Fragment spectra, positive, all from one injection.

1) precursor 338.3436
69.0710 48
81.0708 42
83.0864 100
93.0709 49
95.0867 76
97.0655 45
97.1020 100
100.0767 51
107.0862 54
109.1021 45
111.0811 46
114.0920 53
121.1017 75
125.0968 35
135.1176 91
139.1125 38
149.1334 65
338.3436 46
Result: Ion formula C22H44NO+; adduct and structure open. Class: Fatty Acyls. Confidence 1.00. tR 9.2 min.
Assigned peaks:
69.0710 = C5H9+
81.0708 = C6H9+
83.0864 = C6H11+
93.0709 = C7H9+
95.0867 = C7H11+
97.0655 = C6H9O+
97.1020 = C7H13+
100.0767 = C5H10NO+
107.0862 = C8H11+
109.1021 = C8H13+
111.0811 = C7H11O+
114.0920 = C6H12NO+
121.1017 = C9H13+
125.0968 = C8H13O+
135.1176 = C10H15+
139.1125 = C9H15O+ loss of C13H29N
149.1334 = C11H17+ loss of C11H27NO
338.3436 = C22H44NO+ (precursor)

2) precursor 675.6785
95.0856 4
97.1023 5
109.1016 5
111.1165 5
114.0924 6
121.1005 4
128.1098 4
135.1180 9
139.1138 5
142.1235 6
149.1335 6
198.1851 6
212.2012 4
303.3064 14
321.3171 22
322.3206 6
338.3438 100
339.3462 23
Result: Ion formula C44H87N2O2+; adduct and structure open. Class: Fatty Acyls. Confidence 0.99. tR 9.2 min.
Assigned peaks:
95.0856 = C7H11+
97.1023 = C7H13+
109.1016 = C8H13+
111.1165 = C8H15+
114.0924 = C6H12NO+
135.1180 = C10H15+
142.1235 = C8H16NO+
149.1335 = C11H17+
198.1851 = C12H24NO+
303.3064 = C22H39+
321.3171 = C22H41O+
338.3438 = C22H44NO+

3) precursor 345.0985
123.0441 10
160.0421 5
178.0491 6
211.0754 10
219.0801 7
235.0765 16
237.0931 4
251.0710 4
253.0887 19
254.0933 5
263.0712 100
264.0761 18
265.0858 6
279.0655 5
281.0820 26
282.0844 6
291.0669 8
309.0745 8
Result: Ion C18H17O7+, likely [M+H]+ of C18H16O7; structure open. Confidence 0.98. tR 3.0 min.
Assigned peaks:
123.0441 = C7H7O2+
211.0754 = C14H11O2+ loss of C4H6O5
219.0801 = C16H11O+ loss of C2H6O6
235.0765 = C16H11O2+ loss of C2H6O5
237.0931 = C16H13O2+ loss of C2H4O5
251.0710 = C16H11O3+ loss of C2H6O4
253.0887 = C16H13O3+ loss of C2H4O4
263.0712 = C17H11O3+ loss of CH6O4
265.0858 = C17H13O3+ loss of CH4O4
279.0655 = C17H11O4+ loss of CH6O3
281.0820 = C17H13O4+ loss of CH2O2 + H2O
291.0669 = C18H11O4+ loss of 3 H2O
309.0745 = C18H13O5+ loss of 2 H2O

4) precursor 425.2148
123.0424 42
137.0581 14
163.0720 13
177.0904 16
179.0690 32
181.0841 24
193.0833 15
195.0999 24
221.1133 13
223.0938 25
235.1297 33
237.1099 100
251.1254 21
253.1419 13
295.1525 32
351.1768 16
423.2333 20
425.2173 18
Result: Ion C20H34NaO8+, likely [M+Na]+ of C20H34O8; structure open. Confidence 0.91. tR 11.6 min.
Assigned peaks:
123.0424 = C5H8NaO2+
137.0581 = C6H10NaO2+
179.0690 = C8H12NaO3+
181.0841 = C8H14NaO3+
193.0833 = C9H14NaO3+
195.0999 = C9H16NaO3+
223.0938 = C10H16NaO4+
235.1297 = C12H20NaO3+ loss of C8H14O5
237.1099 = C11H18NaO4+ loss of C9H16O4
251.1254 = C12H20NaO4+ loss of C8H14O4
253.1419 = C12H22NaO4+ loss of C8H12O4
295.1525 = C14H24NaO5+ loss of C6H10O3
351.1768 = C17H28NaO6+ loss of C3H6O2
425.2173 = C20H34NaO8+ (precursor)

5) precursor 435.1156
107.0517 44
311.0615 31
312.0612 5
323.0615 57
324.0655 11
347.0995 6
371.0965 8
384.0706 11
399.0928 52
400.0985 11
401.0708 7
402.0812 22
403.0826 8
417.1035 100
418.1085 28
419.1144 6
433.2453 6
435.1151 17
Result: Formula only (level 4): C20H12F2N8O2, [M+H]+. tR 4.1 min.
Assigned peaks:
312.0612 = C16H8F2N3O2+ loss of C4H5N5
347.0995 = C16H11N8O2+ loss of C4H2F2
399.0928 = C20H9F2N8+ loss of 2 H2O
417.1035 = C20H11F2N8O+ loss of H2O
435.1151 = C20H13F2N8O2+ (precursor)

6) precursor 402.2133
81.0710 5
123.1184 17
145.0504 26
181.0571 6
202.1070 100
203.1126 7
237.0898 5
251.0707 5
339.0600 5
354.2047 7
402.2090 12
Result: Ion C19H32NO8+, likely [M+H]+ of C19H31NO8; structure open. Class: Carboxylic acids and derivatives. Confidence 0.96. tR 2.6 min.
Chance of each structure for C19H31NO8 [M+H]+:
0.22 CC1(C)CC(OC(=O)CCC(=O)O)CC(C)(C)N1CCOC(=O)CCC(=O)O (in silico)
0.78 other
Assigned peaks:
81.0710 = C6H9+
123.1184 = C9H15+
145.0504 = C6H9O4+
202.1070 = C9H16NO4+

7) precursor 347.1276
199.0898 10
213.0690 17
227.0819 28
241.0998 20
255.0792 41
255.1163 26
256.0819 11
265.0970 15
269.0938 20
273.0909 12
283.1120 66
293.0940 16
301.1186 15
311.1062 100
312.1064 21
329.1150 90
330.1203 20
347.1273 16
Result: Ion C17H19N2O6+, likely [M+H]+ of C17H18N2O6; structure open. Confidence 0.94. tR 3.5 min.
Assigned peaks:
227.0819 = C13H11N2O2+ loss of C4H8O4
241.0998 = C14H13N2O2+ loss of C3H6O4
255.0792 = C14H11N2O3+ loss of C3H8O3
265.0970 = C16H13N2O2+ loss of CH6O4
269.0938 = C15H13N2O3+ loss of C2H6O3
293.0940 = C17H13N2O3+ loss of 3 H2O
301.1186 = C16H17N2O4+ loss of CH2O2
311.1062 = C17H15N2O4+ loss of 2 H2O
329.1150 = C17H17N2O5+ loss of H2O
347.1273 = C17H19N2O6+ (precursor)

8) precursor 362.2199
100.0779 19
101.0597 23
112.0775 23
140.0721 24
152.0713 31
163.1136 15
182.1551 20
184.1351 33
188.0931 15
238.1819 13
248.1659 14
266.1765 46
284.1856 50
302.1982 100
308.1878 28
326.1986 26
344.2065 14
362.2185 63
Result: Ion C17H32NO7+, likely [M+H]+ of C17H31NO7; structure open. Confidence 0.98. tR 3.0 min.
Assigned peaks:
101.0597 = C5H9O2+
112.0775 = C6H10NO+
140.0721 = C7H10NO2+
152.0713 = C8H10NO2+
163.1136 = C11H15O+ loss of C6H17NO6
182.1551 = C11H20NO+ loss of C6H12O6
184.1351 = C10H18NO2+ loss of C7H14O5
188.0931 = C8H14NO4+ loss of C9H18O3
238.1819 = C14H24NO2+ loss of C3H8O5
248.1659 = C15H22NO2+ loss of C2H10O5
266.1765 = C15H24NO3+ loss of C2H8O4
284.1856 = C15H26NO4+ loss of C2H6O3
302.1982 = C15H28NO5+ loss of C2H4O2
308.1878 = C17H26NO4+ loss of 3 H2O
326.1986 = C17H28NO5+ loss of 2 H2O
344.2065 = C17H30NO6+ loss of H2O
362.2185 = C17H32NO7+ (precursor)

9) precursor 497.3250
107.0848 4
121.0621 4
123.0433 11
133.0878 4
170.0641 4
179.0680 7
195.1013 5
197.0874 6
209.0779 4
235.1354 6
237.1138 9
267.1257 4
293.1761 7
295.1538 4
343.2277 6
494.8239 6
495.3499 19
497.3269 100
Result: Unassigned. tR 7.2 min.

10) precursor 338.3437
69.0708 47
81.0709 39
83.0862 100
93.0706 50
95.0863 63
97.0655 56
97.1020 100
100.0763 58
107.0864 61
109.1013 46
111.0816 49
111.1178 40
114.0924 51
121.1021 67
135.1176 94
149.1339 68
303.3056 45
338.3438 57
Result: [M+H]+ of FA 22:1 amide, C22H43NO; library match, given at the level the spectrum supports. Double-bond position and branching are not determined. (fatty acid amide). tR 9.1 min.
Assigned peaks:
69.0708 = C5H9+
81.0709 = C6H9+
83.0862 = C6H11+
93.0706 = C7H9+
95.0863 = C7H11+
97.0655 = C6H9O+
97.1020 = C7H13+
100.0763 = C5H10NO+
107.0864 = C8H11+
109.1013 = C8H13+
111.0816 = C7H11O+
111.1178 = C8H15+
114.0924 = C6H12NO+
121.1021 = C9H13+
135.1176 = C10H15+
149.1339 = C11H17+ loss of C11H27NO
303.3056 = C22H39+ loss of H2O + NH3
338.3438 = C22H44NO+ (precursor)

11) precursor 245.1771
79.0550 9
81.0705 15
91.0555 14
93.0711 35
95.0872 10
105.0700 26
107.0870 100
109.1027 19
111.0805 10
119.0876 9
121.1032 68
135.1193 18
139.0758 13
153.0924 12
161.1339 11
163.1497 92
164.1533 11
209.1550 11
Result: Ion C13H25O4+, likely [M+H]+ of C13H24O4; structure open. Confidence 0.95. tR 3.3 min.
Assigned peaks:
79.0550 = C6H7+ loss of C7H18O4
81.0705 = C6H9+ loss of C7H16O4
91.0555 = C7H7+ loss of C6H18O4
93.0711 = C7H9+ loss of C6H16O4
95.0872 = C7H11+ loss of C6H14O4
105.0700 = C8H9+ loss of C5H16O4
107.0870 = C8H11+ loss of C5H14O4
109.1027 = C8H13+ loss of C5H12O4
111.0805 = C7H11O+ loss of C6H14O3
161.1339 = C12H17+ loss of CH8O4
163.1497 = C12H19+ loss of CH6O4
209.1550 = C13H21O2+ loss of 2 H2O

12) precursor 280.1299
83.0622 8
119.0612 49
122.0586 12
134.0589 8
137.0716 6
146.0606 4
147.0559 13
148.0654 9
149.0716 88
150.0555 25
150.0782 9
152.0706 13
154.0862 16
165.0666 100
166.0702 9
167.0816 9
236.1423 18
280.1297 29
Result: Ion formula C13H18N3O4+; adduct and structure open. Confidence 0.93. tR 2.6 min.
Chance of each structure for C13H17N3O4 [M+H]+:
0.12 Cc1ncc(CO)c(C=NN2CCCC2C(=O)O)c1O (in silico)
0.88 other
Assigned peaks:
119.0612 = C7H7N2+ loss of C6H11NO4
137.0716 = C7H9N2O+ loss of C6H9NO3
146.0606 = C9H8NO+ loss of C4H10N2O3
147.0559 = C8H7N2O+ loss of C5H11NO3
149.0716 = C8H9N2O+ loss of C5H9NO3
150.0555 = C8H8NO2+ loss of C5H10N2O2
152.0706 = C8H10NO2+ loss of C5H8N2O2
154.0862 = C8H12NO2+ loss of C5H6N2O2
165.0666 = C8H9N2O2+ loss of C5H9NO2
167.0816 = C8H11N2O2+ loss of C5H7NO2
280.1297 = C13H18N3O4+ (precursor)

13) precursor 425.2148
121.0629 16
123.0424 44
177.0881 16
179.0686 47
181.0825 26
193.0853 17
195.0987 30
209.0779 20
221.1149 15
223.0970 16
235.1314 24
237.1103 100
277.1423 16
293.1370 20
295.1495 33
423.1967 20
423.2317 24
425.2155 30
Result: Ion C20H34NaO8+, likely [M+Na]+ of C20H34O8; structure open. Confidence 0.90. tR 11.6 min.
Assigned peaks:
121.0629 = C6H10NaO+
123.0424 = C5H8NaO2+
177.0881 = C9H14NaO2+
179.0686 = C8H12NaO3+
195.0987 = C9H16NaO3+
209.0779 = C9H14NaO4+
221.1149 = C11H18NaO3+
223.0970 = C12H15O4+
235.1314 = C12H20NaO3+ loss of C8H14O5
237.1103 = C11H18NaO4+ loss of C9H16O4
277.1423 = C14H22NaO4+ loss of C6H12O4
293.1370 = C14H22NaO5+ loss of C6H12O3
425.2155 = C20H34NaO8+ (precursor)

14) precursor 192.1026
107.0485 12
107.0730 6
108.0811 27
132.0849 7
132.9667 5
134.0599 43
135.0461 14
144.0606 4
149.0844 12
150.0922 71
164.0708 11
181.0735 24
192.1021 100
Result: Ion formula C11H14NO2+; adduct and structure open. Class: Pyridines and derivatives. Confidence 1.00. tR 2.6 min.
Assigned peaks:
107.0485 = C7H7O+ loss of C4H7NO
108.0811 = C7H10N+ loss of C4H4O2
134.0599 = C8H8NO+ loss of C3H6O
150.0922 = C9H12NO+ loss of C2H2O
164.0708 = C9H10NO2+ loss of C2H4
192.1021 = C11H14NO2+ (precursor)

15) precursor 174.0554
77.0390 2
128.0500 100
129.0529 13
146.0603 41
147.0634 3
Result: Ion formula C10H8NO2+; adduct and structure open. Class: Indoles and derivatives. Confidence 1.00. tR 1.4 min.
Chance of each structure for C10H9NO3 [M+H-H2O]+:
0.30 (2-oxo-2,3-dihydro-1H-indol-3-yl)acetic acid, O=C(O)CC1C(O)=Nc2ccccc21
0.70 other
Assigned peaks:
128.0500 = C9H6N+ loss of CH2O2
146.0603 = C9H8NO+ loss of CO

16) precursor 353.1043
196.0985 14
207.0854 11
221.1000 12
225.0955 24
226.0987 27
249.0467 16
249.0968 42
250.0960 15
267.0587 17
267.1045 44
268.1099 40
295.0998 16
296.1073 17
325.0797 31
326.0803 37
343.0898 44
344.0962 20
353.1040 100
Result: Unassigned. tR 3.7 min.

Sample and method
Sample origin: Ceratotherium simum simum
Instrument: maXis
Preparation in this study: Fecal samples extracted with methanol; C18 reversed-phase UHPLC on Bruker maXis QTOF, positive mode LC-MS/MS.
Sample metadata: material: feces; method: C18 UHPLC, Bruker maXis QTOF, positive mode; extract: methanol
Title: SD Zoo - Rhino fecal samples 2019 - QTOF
